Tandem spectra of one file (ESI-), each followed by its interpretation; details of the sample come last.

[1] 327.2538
strong (>30%): 327.255 [C19H35O4- (precursor)]
medium (5-30%): 59.014 [C2H3O2-] 182.081 309.244 [C19H33O3-]
ID: Ion formula C19H35O4-; adduct and structure open. Elutes at 3.2 min. Energy setting: 30.

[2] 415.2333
strong (>30%): 59.014 [C2H3O2-] 87.009 [C3H3O3-]
medium (5-30%): 143.071 [C7H11O3-] 143.162 415.237 [C21H35O8- (precursor)]
ID: Ion formula C21H35O8-; adduct and structure open. Elutes at 3.3 min. Energy setting: 30.

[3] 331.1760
strong (>30%): 59.014 [C2H3O2-]
medium (5-30%): 87.009 [C3H3O3-] 271.119 [C13H19O6-] 331.177 [C16H27O7- (precursor)]
ID: Ion formula C16H27O7-; adduct and structure open. Elutes at 3.2 min. Energy setting: 30.

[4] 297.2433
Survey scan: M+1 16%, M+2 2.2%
strong (>30%): 297.244 [C18H33O3- (precursor)]
weak (<5%): 59.014 [C2H3O2-] 215.092 279.233 [C18H31O2-]
ID: Ion formula C18H33O3-; adduct and structure open. Elutes at 3.2 min. Energy setting: 30.
Ranked candidates for C18H34O3 [M-H]-: 5-Ketostearic acid, CCCCCCCCCCCCCC(=O)CCCC(=O)O 26% | something else 74%

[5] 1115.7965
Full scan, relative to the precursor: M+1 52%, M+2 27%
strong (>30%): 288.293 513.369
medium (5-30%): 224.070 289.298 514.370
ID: Not annotated. Elutes at 3.3 min. Energy setting: 30.

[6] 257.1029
strong (>30%): 57.035 [C3H5O-] 59.014 [C2H3O2-] 73.030 [C3H5O2-] 87.009 [C3H3O3-] 153.092 [C9H13O2-] 155.071 [C8H11O3-] 257.105 [C12H17O6- (precursor)]
ID: Ion formula C12H17O6-; adduct and structure open. Elutes at 3.2 min. Energy setting: 30.

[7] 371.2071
strong (>30%): 59.014 [C2H3O2-] 87.009 [C3H3O3-] 94.892
medium (5-30%): 211.855
ID: Ion formula C19H31O7-; adduct and structure open. Elutes at 3.3 min. Energy setting: 30.

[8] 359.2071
strong (>30%): 59.014 [C2H3O2-]
medium (5-30%): 87.009 [C3H3O3-] 156.841 248.910 310.932
ID: Ion formula C18H31O7-; adduct and structure open. Elutes at 3.2 min. Energy setting: 30.

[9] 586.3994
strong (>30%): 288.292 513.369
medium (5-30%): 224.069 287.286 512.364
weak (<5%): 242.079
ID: No annotation. Elutes at 3.3 min. Energy setting: 30.

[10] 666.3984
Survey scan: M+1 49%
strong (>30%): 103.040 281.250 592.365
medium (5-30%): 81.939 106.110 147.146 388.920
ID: Not annotated. Elutes at 3.3 min. Energy setting: 30.

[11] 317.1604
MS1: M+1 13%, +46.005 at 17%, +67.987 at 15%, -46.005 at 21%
strong (>30%): 59.014 [C2H3O2-] 87.009 [C3H3O3-] 99.045 [C5H7O2-] 317.162 [C15H25O7- (precursor)]
medium (5-30%): 57.035 [C3H5O-] 113.061 [C6H9O2-]
ID: Ion formula C15H25O7-; adduct and structure open. Elutes at 3.2 min. Energy setting: 30.

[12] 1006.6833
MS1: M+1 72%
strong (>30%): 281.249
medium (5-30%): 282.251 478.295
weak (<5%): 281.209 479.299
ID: No annotation. Elutes at 3.3 min. Energy setting: 30.

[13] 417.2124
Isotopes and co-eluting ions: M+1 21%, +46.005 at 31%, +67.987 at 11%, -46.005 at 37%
strong (>30%): 59.014 [C2H3O2-]
medium (5-30%): 57.035 [C3H5O-] 65.031 87.009 [C3H3O3-] 363.033
ID: Ion formula C20H33O9-; adduct and structure open. Elutes at 3.3 min. Energy setting: 30.

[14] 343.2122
strong (>30%): 59.014 [C2H3O2-] 87.009 [C3H3O3-]
medium (5-30%): 119.063
ID: Ion formula C18H31O6-; adduct and structure open. Elutes at 3.2 min. Energy setting: 30.

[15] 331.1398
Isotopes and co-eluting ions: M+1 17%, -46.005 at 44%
strong (>30%): 59.014 [C2H3O2-]
medium (5-30%): 73.030 [C3H5O2-] 84.902 146.182 156.135 271.120
ID: Ion formula C15H23O8-; adduct and structure open. Elutes at 3.3 min. Energy setting: 30.

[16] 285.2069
strong (>30%): 59.014 [C2H3O2-] 87.009 [C3H3O3-] 285.208 [C16H29O4- (precursor)]
medium (5-30%): 121.030 [C7H5O2-] 177.839
ID: Ion formula C16H29O4-; adduct and structure open. Elutes at 3.3 min. Energy setting: 30.

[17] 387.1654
strong (>30%): 59.014 [C2H3O2-]
medium (5-30%): 87.009 [C3H3O3-] 125.926
ID: Ion formula C18H27O9-; adduct and structure open. Elutes at 3.2 min. Energy setting: 30.

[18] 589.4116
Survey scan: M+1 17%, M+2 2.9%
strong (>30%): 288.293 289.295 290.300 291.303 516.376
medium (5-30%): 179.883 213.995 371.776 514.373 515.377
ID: Not annotated. Elutes at 3.3 min. Energy setting: 30.

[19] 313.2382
strong (>30%): 59.014 [C2H3O2-] 70.030 313.238 [C18H33O4- (precursor)]
medium (5-30%): 87.009 [C3H3O3-] 91.022 118.039
ID: Ion formula C18H33O4-; adduct and structure open. Elutes at 3.2 min. Energy setting: 30.

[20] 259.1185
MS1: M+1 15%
strong (>30%): 59.014 [C2H3O2-] 87.009 [C3H3O3-] 259.119 [C12H19O6- (precursor)]
medium (5-30%): 57.035 [C3H5O-] 73.029 [C3H5O2-] 97.066 [C6H9O-] 99.045 [C5H7O2-] 111.081 [C7H11O-] 113.061 [C6H9O2-] 143.071 [C7H11O3-]
ID: Ion formula C12H19O6-; adduct and structure open. Elutes at 3.3 min. Energy setting: 30.

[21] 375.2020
strong (>30%): 59.014 [C2H3O2-]
medium (5-30%): 87.009 [C3H3O3-] 91.074 97.067 [C6H9O-] 97.880 158.092 301.948 315.275
ID: Ion formula C18H31O8-; adduct and structure open. Elutes at 3.3 min. Energy setting: 30.

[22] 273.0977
strong (>30%): 59.014 [C2H3O2-] 87.009 [C3H3O3-] 213.077 [C10H13O5-] 273.098 [C12H17O7- (precursor)]
medium (5-30%): 58.914 99.061 125.061 [C7H9O2-]
ID: Ion formula C12H17O7-; adduct and structure open. Elutes at 3.3 min. Energy setting: 30.

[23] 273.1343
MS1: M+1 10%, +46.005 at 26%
strong (>30%): 57.035 [C3H5O-] 59.014 [C2H3O2-] 87.009 [C3H3O3-] 213.076 273.135 [C13H21O6- (precursor)]
medium (5-30%): 87.045 [C4H7O2-] 99.045 [C5H7O2-] 131.150
ID: Ion formula C13H21O6-; adduct and structure open. Elutes at 3.3 min. Energy setting: 30.

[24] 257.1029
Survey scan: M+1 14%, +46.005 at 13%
strong (>30%): 57.035 [C3H5O-] 59.014 [C2H3O2-] 87.009 [C3H3O3-] 115.919 153.092 [C9H13O2-] 155.072 [C8H11O3-] 213.115 257.104 [C12H17O6- (precursor)]
ID: Ion formula C12H17O6-; adduct and structure open. Elutes at 3.3 min. Energy setting: 30.

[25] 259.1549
strong (>30%): 59.014 [C2H3O2-] 87.009 [C3H3O3-] 99.045 [C5H7O2-] 259.156 [C13H23O5- (precursor)]
medium (5-30%): 57.034 [C3H5O-] 90.989 143.072 [C7H11O3-] 155.072
ID: Ion formula C13H23O5-; adduct and structure open. Elutes at 3.2 min. Energy setting: 30.

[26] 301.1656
strong (>30%): 59.014 [C2H3O2-] 87.009 [C3H3O3-] 301.166 [C15H25O6- (precursor)]
medium (5-30%): 99.046 [C5H7O2-] 129.055 [C6H9O3-] 134.825 241.109
ID: Ion formula C15H25O6-; adduct and structure open. Elutes at 3.2 min. Energy setting: 30.

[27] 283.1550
strong (>30%): 57.035 [C3H5O-] 83.050 [C5H7O-] 99.044 [C5H7O2-] 283.156 [C15H23O5- (precursor)]
ID: Ion formula C15H23O5-; adduct and structure open. Elutes at 3.2 min. Energy setting: 30.

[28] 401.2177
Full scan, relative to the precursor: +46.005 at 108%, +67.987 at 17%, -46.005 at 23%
strong (>30%): 59.014 [C2H3O2-]
medium (5-30%): 74.895 87.009 [C3H3O3-] 174.820 223.136
ID: Ion formula C20H33O8-; adduct and structure open. Elutes at 3.2 min. Energy setting: 30.

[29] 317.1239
strong (>30%): 59.014 [C2H3O2-] 87.009 [C3H3O3-] 99.045 [C5H7O2-]
medium (5-30%): 57.035 [C3H5O-] 143.071 [C7H11O3-] 148.111 258.121 273.247 317.120 [C14H21O8- (precursor)]
ID: Ion formula C14H21O8-; adduct and structure open. Elutes at 3.3 min. Energy setting: 30.

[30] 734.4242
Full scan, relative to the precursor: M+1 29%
strong (>30%): 109.066 [C7H9O-] 153.057 [C8H9O3-] 281.249 [C18H33O2-] 660.385
medium (5-30%): 156.075 171.066 [C8H11O4-] 185.082 [C9H13O4-] 264.047 506.324 [C25H49NO7P-] 546.812
ID: Ion formula C36H65NO12P-; adduct and structure open. Likely class: Glycerophospholipids. Elutes at 3.2 min. Energy setting: 30.

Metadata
Sample origin: Caenorhabditis elegans
Mass spectrometer: Thermo Orbitrap ID-X Tribrid
Medium: NGM plates with OP50, 51 mM NaCl
Time: day 1 adult
Method: negative mode lipidomics, C18
Genotype: osm-8(dr170) mutant
Material: whole worms (day 1 adults)
Sample: sample source: C.Elegans tissue
Dataset: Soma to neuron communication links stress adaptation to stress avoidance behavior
